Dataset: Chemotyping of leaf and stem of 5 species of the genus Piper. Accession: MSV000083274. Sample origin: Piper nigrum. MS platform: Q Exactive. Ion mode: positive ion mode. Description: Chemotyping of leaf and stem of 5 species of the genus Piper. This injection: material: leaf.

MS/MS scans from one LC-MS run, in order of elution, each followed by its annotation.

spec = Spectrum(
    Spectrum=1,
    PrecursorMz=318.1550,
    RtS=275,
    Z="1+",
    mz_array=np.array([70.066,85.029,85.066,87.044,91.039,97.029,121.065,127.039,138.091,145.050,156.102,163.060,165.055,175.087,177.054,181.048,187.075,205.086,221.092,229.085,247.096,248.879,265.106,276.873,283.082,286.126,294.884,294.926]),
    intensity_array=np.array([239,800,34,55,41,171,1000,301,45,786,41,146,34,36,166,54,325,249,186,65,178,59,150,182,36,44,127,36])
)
Ion formula C14H24NO7+; adduct and structure open. Class: Organooxygen compounds.
Peak formulas, by exact mass: 247.096: C14H15O4+ loss of H9NO3 | 205.086: C12H13O3+ loss of C2H11NO4 | 187.075: C12H11O2+ loss of C2H13NO5 | 163.060: C6H11O5+ loss of C8H13NO2 | 156.102: C8H14NO2+ loss of C6H10O5 | 145.050: C6H9O4+ loss of C8H15NO3 | 127.039: C6H7O3+ loss of C8H17NO4 | 121.065: C8H9O+ loss of C6H15NO6 | 97.029: C5H5O2+ | 91.039: C3H7O3+ | 87.044: C4H7O2+ | 85.029: C4H5O2+

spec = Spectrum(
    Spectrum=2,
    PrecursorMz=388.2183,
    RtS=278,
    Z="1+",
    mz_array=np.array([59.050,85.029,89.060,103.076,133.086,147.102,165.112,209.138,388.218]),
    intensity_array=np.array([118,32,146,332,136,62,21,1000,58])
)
Likely formula C15H30O10 ([M+NH4]+, ion C15H34NO10+). Class: Organooxygen compounds.
Chance of each structure for C15H30O10 [M+NH4]+: COCCOCCOCCOCCOC1OC(CO)C(O)C(O)C1O (in silico), p=0.22 | something else, p=0.78
Peak formulas, by exact mass: 388.218: C15H34NO10+ precursor | 209.138: C9H21O5+ loss of C6H13NO5 | 147.102: C7H15O3+ | 133.086: C6H13O3+ | 103.076: C5H11O2+ | 89.060: C4H9O2+ | 59.050: C3H7O+

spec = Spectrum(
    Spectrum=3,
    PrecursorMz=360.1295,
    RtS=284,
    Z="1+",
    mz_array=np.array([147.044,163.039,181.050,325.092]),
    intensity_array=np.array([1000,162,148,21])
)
Ion formula C15H22NO9+; adduct and structure open. Class: Cinnamic acids and derivatives.
Peak formulas, by exact mass: 181.050: C9H9O4+ loss of C6H13NO5 | 163.039: C9H7O3+ loss of C6H15NO6 | 147.044: C9H7O2+

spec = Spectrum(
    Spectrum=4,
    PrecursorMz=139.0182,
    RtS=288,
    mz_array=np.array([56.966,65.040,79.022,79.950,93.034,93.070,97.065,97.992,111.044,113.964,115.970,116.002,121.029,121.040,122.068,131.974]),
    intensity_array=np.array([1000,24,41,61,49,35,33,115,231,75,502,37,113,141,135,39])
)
No annotation.

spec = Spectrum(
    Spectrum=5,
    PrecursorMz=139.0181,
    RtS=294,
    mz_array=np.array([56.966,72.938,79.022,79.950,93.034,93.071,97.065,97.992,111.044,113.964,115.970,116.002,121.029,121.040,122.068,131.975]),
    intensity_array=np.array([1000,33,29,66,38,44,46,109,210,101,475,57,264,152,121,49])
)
Unknown.

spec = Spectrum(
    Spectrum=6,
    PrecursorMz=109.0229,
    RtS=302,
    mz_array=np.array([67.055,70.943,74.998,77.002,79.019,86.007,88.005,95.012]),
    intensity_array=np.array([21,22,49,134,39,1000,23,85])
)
No confident match or formula.

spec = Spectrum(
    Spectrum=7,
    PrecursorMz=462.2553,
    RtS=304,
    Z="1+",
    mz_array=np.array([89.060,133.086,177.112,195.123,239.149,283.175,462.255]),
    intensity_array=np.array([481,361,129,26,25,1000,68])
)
Likely formula C18H36O12 ([M+NH4]+, ion C18H40NO12+). Class: Organooxygen compounds.
Chance of each structure for C18H36O12 [M+NH4]+: OCCOCCOCCOCCOCCOCCOC1OC(CO)C(O)C(O)C1O (in silico), p=0.20 | something else, p=0.80
Peak formulas, by exact mass: 462.255: C18H40NO12+ precursor | 283.175: C12H27O7+ loss of C6H13NO5 | 177.112: C8H17O4+ | 133.086: C6H13O3+ | 89.060: C4H9O2+

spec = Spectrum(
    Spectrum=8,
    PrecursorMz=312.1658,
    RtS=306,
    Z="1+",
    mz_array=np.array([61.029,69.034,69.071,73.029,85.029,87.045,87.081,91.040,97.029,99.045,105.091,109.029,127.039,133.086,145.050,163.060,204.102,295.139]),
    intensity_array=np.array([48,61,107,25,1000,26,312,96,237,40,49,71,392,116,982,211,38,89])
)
Likely formula C12H22O8 ([M+NH4]+, ion C12H26NO8+).
Peak formulas, by exact mass: 295.139: C12H23O8+ loss of NH3 | 163.060: C6H11O5+ loss of C6H15NO3 | 145.050: C6H9O4+ loss of C6H17NO4 | 133.086: C6H13O3+ loss of C6H13NO5 | 127.039: C6H7O3+ loss of C6H19NO5 | 109.029: C6H5O2+ | 105.091: C5H13O2+ | 99.045: C5H7O2+ | 97.029: C5H5O2+ | 91.040: C3H7O3+ | 87.081: C5H11O+ | 85.029: C4H5O2+ | 69.071: C5H9+ | 69.034: C4H5O+ | 61.029: C2H5O2+

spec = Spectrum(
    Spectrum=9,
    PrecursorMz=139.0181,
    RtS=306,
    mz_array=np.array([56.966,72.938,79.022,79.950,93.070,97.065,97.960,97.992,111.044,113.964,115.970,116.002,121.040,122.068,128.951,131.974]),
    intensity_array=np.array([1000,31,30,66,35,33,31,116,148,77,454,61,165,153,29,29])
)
Unknown.

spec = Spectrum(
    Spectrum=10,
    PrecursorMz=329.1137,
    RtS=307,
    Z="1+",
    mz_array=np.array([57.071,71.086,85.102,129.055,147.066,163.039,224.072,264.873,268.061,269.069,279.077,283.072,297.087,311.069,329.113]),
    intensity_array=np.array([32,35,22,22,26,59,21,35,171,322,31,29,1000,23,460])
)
C17H17N2O5+ fits the precursor and fragments; [M+H]+ of C17H16N2O5. Structure not assigned.
Peak formulas, by exact mass: 329.113: C17H17N2O5+ precursor | 297.087: C16H13N2O4+ loss of CH4O | 269.069: C15H11NO4+• | 268.061: C15H10NO4+ loss of C2H7NO | 163.039: C9H7O3+ loss of C8H10N2O2

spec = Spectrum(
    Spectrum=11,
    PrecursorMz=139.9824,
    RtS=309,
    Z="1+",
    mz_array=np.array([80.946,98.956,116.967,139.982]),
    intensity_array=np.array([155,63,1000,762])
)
Unassigned.

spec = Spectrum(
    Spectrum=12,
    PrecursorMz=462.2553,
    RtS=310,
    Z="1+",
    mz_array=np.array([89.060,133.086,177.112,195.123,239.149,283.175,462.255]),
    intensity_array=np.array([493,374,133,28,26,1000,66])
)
Likely formula C18H36O12 ([M+NH4]+, ion C18H40NO12+). Class: Organooxygen compounds.
Chance of each structure for C18H36O12 [M+NH4]+: OCCOCCOCCOCCOCCOCCOC1OC(CO)C(O)C(O)C1O (in silico), p=0.20 | something else, p=0.80
Peak formulas, by exact mass: 462.255: C18H40NO12+ precursor | 283.175: C12H27O7+ loss of C6H13NO5 | 177.112: C8H17O4+ | 133.086: C6H13O3+ | 89.060: C4H9O2+

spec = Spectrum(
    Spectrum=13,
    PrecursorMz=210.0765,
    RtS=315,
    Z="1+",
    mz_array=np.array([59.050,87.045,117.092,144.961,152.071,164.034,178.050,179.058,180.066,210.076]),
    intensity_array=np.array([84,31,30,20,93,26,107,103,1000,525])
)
Ion formula C10H12NO4+; adduct and structure open.
Peak formulas, by exact mass: 210.076: C10H12NO4+ precursor | 180.066: C9H10NO3+ loss of CH2O | 179.058: C9H9NO3+• | 178.050: C9H8NO3+ loss of CH4O | 152.071: C8H10NO2+ loss of C2H2O2 | 59.050: C3H7O+ loss of C7H5NO3

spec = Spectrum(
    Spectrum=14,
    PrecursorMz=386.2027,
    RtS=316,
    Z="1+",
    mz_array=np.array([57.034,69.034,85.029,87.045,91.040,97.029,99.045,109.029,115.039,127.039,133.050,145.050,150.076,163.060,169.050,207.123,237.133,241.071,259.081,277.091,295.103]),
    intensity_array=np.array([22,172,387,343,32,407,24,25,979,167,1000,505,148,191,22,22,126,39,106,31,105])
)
Likely formula C15H28O10 ([M+NH4]+, ion C15H32NO10+).
Chance of each structure for C15H28O10 [M+NH4]+: CCCCOC1OC(COC2OCC(O)C(O)C2O)C(O)C(O)C1O (in silico), p=0.07 | CCC(C)OC1OC(COC2OCC(O)C(O)C2O)C(O)C(O)C1O (in silico), p=0.05 | CC(C)COC1OC(COC2OCC(O)C(O)C2O)C(O)C(O)C1O (in silico), p=0.04 | something else, p=0.84
Peak formulas, by exact mass: 237.133: C10H21O6+ loss of C5H11NO4 | 163.060: C6H11O5+ | 150.076: C5H12NO4+ | 145.050: C6H9O4+ | 133.050: C5H9O4+ | 127.039: C6H7O3+ | 115.039: C5H7O3+ | 97.029: C5H5O2+ | 87.045: C4H7O2+ | 85.029: C4H5O2+ | 69.034: C4H5O+

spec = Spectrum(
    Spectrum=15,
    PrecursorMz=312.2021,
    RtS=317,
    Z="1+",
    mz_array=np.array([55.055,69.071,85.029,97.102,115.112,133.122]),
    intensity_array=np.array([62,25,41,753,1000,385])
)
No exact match. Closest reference: 2-(hydroxymethyl)-6-(3-hydroxy-6-methylheptoxy)oxane-3,4,5-triol, CC(C)CCC(O)CCOC1OC(CO)C(O)C(O)C1O ([M+NH4]+ 326.2173), shifted by -14.0157 (-CH2). Formula C13H26O7, [M+NH4]+. Probably one CH2 fewer (demethylated form or lower homolog); the site is not known. The link is tentative.
Peak formulas, by exact mass: 133.122: C7H17O2+ loss of C6H13NO5 | 115.112: C7H15O+ loss of C6H15NO6 | 97.102: C7H13+ | 85.029: C4H5O2+ | 69.071: C5H9+

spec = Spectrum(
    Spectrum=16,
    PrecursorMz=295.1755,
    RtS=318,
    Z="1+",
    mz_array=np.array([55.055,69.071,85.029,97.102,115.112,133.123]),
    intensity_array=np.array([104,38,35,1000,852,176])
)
Likely formula C13H26O7 ([M+H]+, ion C13H27O7+). Class: Fatty Acyls.
Peak formulas, by exact mass: 133.123: C7H17O2+ loss of C6H10O5 | 115.112: C7H15O+ loss of C6H12O6 | 97.102: C7H13+ loss of C6H14O7 | 55.055: C4H7+

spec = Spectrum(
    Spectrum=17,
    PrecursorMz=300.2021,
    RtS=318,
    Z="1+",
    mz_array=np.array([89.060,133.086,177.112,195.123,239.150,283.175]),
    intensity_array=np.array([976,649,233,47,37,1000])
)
Hexaethylene glycol, OCCOCCOCCOCCOCCOCCO; C12H26O7, [M+NH4]+. No standard was run. Class: Organooxygen compounds.
Chance of each structure for C12H26O7 [M+NH4]+: Hexaethylene glycol, OCCOCCOCCOCCOCCOCCO, p=0.95 | something else, p=0.05
Peak formulas, by exact mass: 283.175: C12H27O7+ loss of NH3 | 195.123: C8H19O5+ (piece *OCCOCCOCCOCCO) | 133.086: C6H13O3+ (piece *CCOCCOCCO) | 89.060: C4H9O2+ (piece *CCOCCO)

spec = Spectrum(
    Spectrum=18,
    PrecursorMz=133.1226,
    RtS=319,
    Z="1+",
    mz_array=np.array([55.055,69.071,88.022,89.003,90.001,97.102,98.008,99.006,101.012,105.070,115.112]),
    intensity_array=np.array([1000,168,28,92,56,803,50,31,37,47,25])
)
Likely formula C7H16O2 ([M+H]+, ion C7H17O2+).
Peak formulas, by exact mass: 97.102: C7H13+ loss of 2 H2O | 69.071: C5H9+ loss of C2H8O2 | 55.055: C4H7+ loss of C3H10O2

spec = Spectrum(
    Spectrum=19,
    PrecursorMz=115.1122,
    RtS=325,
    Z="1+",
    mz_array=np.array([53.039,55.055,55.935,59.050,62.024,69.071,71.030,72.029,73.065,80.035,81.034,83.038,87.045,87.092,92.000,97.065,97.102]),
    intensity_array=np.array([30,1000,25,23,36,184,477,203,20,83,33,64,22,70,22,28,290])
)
Likely formula C7H14O ([M+H]+, ion C7H15O+).
Chance of each structure for C7H14O [M+H]+: 4-Hepten-1-ol, CCC=CCCCO, p=0.09 | heptan-2-one, CCCCCC(C)=O, p=0.07 | 4-methylcyclohexan-1-ol, CC1CCC(O)CC1, p=0.03 | something else, p=0.81
Peak formulas, by exact mass: 97.102: C7H13+ loss of H2O | 69.071: C5H9+ loss of C2H6O | 55.055: C4H7+ loss of C3H8O

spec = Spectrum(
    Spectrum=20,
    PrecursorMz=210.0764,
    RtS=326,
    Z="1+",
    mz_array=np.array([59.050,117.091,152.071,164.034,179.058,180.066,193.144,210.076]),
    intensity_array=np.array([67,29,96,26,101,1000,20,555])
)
Ion formula C10H12NO4+; adduct and structure open.
Peak formulas, by exact mass: 210.076: C10H12NO4+ precursor | 180.066: C9H10NO3+ loss of CH2O | 179.058: C9H9NO3+• | 152.071: C8H10NO2+ loss of C2H2O2 | 59.050: C3H7O+ loss of C7H5NO3

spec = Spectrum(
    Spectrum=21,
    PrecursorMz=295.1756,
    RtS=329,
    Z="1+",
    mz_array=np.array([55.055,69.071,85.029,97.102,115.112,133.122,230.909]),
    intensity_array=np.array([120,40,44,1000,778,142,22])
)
Likely formula C13H26O7 ([M+H]+, ion C13H27O7+). Class: Fatty Acyls.
Peak formulas, by exact mass: 133.122: C7H17O2+ loss of C6H10O5 | 115.112: C7H15O+ loss of C6H12O6 | 97.102: C7H13+ loss of C6H14O7 | 85.029: C4H5O2+ | 69.071: C5H9+ | 55.055: C4H7+

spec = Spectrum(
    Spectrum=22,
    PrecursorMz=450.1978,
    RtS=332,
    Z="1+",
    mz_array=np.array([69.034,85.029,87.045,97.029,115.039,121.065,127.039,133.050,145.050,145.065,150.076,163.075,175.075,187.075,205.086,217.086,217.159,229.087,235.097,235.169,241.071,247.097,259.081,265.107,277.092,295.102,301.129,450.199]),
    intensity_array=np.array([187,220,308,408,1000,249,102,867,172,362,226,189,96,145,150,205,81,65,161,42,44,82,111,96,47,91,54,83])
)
Ion formula C19H32NO11+; adduct and structure open. Class: Phenols.
Peak formulas, by exact mass: 450.199: C19H32NO11+ precursor | 301.129: C14H21O7+ loss of C5H11NO4 | 295.102: C11H19O9+ loss of C8H13NO2 | 277.092: C11H17O8+ loss of C8H15NO3 | 259.081: C11H15O7+ loss of C8H17NO4 | 247.097: C14H15O4+ | 241.071: C11H13O6+ | 235.169: C15H23O2+ | 235.097: C13H15O4+ | 229.087: C14H13O3+ | 217.159: C15H21O+ | 217.086: C13H13O3+ | 205.086: C12H13O3+ | 187.075: C12H11O2+ | 175.075: C11H11O2+ | 163.075: C10H11O2+ | 150.076: C5H12NO4+ | 145.065: C10H9O+ | 145.050: C6H9O4+ | 133.050: C5H9O4+ | 127.039: C6H7O3+ | 121.065: C8H9O+ | 115.039: C5H7O3+ | 97.029: C5H5O2+ | 87.045: C4H7O2+ | 85.029: C4H5O2+ | 69.034: C4H5O+
